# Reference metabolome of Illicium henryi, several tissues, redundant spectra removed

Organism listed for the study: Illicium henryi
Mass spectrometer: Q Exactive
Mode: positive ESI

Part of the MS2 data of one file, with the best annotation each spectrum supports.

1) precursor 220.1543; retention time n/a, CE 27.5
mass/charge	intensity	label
109.065	999	C7H9O+ (C3H13NO3 lost)
81.070	294	C6H9+ (C4H13NO4 lost)
79.055	243	C6H7+ (C4H15NO4 lost)
107.086	83	C8H11+ (C2H11NO4 lost)
127.075	71	C7H11O2+ (C3H11NO2 lost)
59.050	59	C3H7O+ (C7H15NO3 lost)
91.055	47	C7H7+ (C3H15NO4 lost)
ID: C10H22NO4+; most likely C10H18O4 as [M+NH4]+. No structure assigned. Confidence 0.99.

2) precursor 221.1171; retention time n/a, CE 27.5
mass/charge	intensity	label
177.091	999	C11H13O2+ (C2H4O lost)
105.070	181	C8H9+ (C5H8O3 lost)
81.070	174	C6H9+ (C7H8O3 lost)
119.086	168	C9H11+ (C4H6O3 lost)
109.101	163	C8H13+ (C5H4O3 lost)
147.117	144	C11H15+ (C2H2O3 lost)
107.086	140	C8H11+ (C5H6O3 lost)
93.070	134	C7H9+ (C6H8O3 lost)
95.086	129	C7H11+ (C6H6O3 lost)
203.179	115
121.101	98	C9H13+ (C4H4O3 lost)
69.071	86	C5H9+ (C8H8O3 lost)
91.055	85	C7H7+ (C6H10O3 lost)
133.101	84	C10H13+ (C3H4O3 lost)
ID: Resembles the [M+H-2H2O]+ spectrum of Dihydrojasmonic Acid (CCCCCC1C(=O)CCC1CC(=O)O, m/z 177.1274); the precursor differs by +CO2. Ion formula C13H17O3+. The scaffold is a hypothesis.

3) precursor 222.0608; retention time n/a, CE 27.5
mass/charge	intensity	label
85.029	999	C4H5O2+ (C3H7NO5 lost)
97.029	948	C5H5O2+ (C2H7NO5 lost)
169.014	766	C7H5O5+ (2 H2O + NH3 lost)
141.018	748	C6H5O4+ (CH7NO3 lost)
123.008	716
74.061	684
222.061	590	C7H12NO7+ precursor
143.034	574	C6H7O4+ (CH5NO3 lost)
95.013	557	C5H3O2+ (C2H9NO5 lost)
113.024	551	C5H5O3+ (C2H7NO4 lost)
92.071	505
187.024	275	C7H7O6+ (H2O + NH3 lost)
92.088	222
158.081	182
ID: The ion is C7H12NO7+. Confidence 0.99.

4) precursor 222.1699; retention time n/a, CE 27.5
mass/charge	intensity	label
107.086	999	C8H11+ (C2H13NO4 lost)
151.112	774	C10H15O+ (H9NO3 lost)
169.122	645	C10H17O2+ (2 H2O + NH3 lost)
123.117	560	C9H15+ (CH9NO4 lost)
133.101	560	C10H13+ (H11NO4 lost)
81.070	526	C6H9+ (C4H15NO4 lost)
109.101	399	C8H13+ (C2H11NO4 lost)
67.055	298	C5H7+ (C5H17NO4 lost)
91.055	297	C7H7+ (C3H17NO4 lost)
93.070	262	C7H9+ (C3H15NO4 lost)
105.070	206	C8H9+ (C2H15NO4 lost)
187.133	145	C10H19O3+ (H2O + NH3 lost)
79.055	136	C6H7+ (C4H17NO4 lost)
95.050	104	C6H7O+ (C4H17NO3 lost)
ID: Ion formula probably C10H24NO4+. Confidence 0.83.

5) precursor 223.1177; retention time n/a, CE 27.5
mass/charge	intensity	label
85.029	999	C4H5O2+ (C5H14O4 lost)
69.034	244	C4H5O+ (C5H14O5 lost)
97.029	206	C5H5O2+ (C4H14O4 lost)
127.039	149	C6H7O3+ (C3H12O3 lost)
61.029	139	C2H5O2+ (C7H14O4 lost)
145.050	126	C6H9O4+ (C3H10O2 lost)
81.034	83	C5H5O+ (C4H14O5 lost)
109.029	79	C6H5O2+ (C3H14O4 lost)
57.034	78	C3H5O+ (C6H14O5 lost)
73.029	56	C3H5O2+ (C6H14O4 lost)
91.039	39
99.044	39
ID: C9H19O6+; most likely C9H18O6 as [M+H]+. No structure assigned. Likely class: Organooxygen compounds. Confidence 0.98.
Structure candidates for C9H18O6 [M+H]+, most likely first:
2-(hydroxymethyl)-6-propan-2-yloxyoxane-3,4,5-triol, CC(C)OC1OC(CO)C(O)C(O)C1O, p=0.13
2-(hydroxymethyl)-6-propoxyoxane-3,4,5-triol, CCCOC1OC(CO)C(O)C(O)C1O, p=0.06
something else, p=0.81
